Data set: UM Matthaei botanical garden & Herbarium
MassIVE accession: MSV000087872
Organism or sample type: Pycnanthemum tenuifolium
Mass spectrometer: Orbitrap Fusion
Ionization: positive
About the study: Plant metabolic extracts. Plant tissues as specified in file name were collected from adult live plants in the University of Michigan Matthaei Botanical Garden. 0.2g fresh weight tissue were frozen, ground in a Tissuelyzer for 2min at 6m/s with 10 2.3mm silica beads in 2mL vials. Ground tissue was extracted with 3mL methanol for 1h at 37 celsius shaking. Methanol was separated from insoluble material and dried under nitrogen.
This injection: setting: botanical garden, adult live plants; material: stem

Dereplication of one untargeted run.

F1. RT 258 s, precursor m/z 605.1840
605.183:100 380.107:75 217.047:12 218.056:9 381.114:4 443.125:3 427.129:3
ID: Ion C27H34NaO14+, likely [M+Na]+ of C27H34O14; structure open.
Peak assignments: 217.047: C10H10NaO4+; 218.056: C10H11NaO4+•; 380.107: C16H21NaO9+•; 605.183: C27H34NaO14+ (precursor)
Structure candidates for C27H34O14 [M+Na]+, most likely first: COc1cc(C(=O)C(CO)Oc2c(OC)cc(C=CCO)cc2OC2OC(CO)C(O)C(O)C2O)cc(OC)c1O (in silico) (0.11); COc1cc(C=CCO)cc2c1OC(CO)C(c1cc(OC)c(OC3OC(CO)C(O)C(O)C3O)c(OC)c1O)O2 (in silico) (0.04); something else (0.85)

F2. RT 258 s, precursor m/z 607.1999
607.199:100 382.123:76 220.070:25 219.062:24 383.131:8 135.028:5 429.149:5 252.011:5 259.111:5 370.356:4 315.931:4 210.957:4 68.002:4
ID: Ion C27H36NaO14+, likely [M+Na]+ of C27H36O14; structure open.
Peak assignments: 135.028: C4H7O5+; 219.062: C10H12NaO4+; 220.070: C10H13NaO4+•; 259.111: C19H15O+; 382.123: C16H23NaO9+•; 383.131: C16H24NaO9+; 607.199: C27H36NaO14+ (precursor)

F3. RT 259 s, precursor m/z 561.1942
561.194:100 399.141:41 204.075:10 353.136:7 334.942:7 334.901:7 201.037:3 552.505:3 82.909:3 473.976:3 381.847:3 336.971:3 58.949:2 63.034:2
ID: The ion is C26H34NaO12+.
Peak assignments: 201.037: C6H10NaO6+; 204.075: C10H13NaO3+•; 353.136: C19H22NaO5+; 399.141: C20H24NaO7+; 561.194: C26H34NaO12+ (precursor)
Structure candidates for C26H34O12 [M+Na]+, most likely first: Diosbulbinoside F, COC(=O)C1CC(O)CC2C1=C(OC1OC(CO)C(O)C(O)C1O)CC1C(=O)OC(c3ccoc3)CC12C (0.16); something else (0.84)
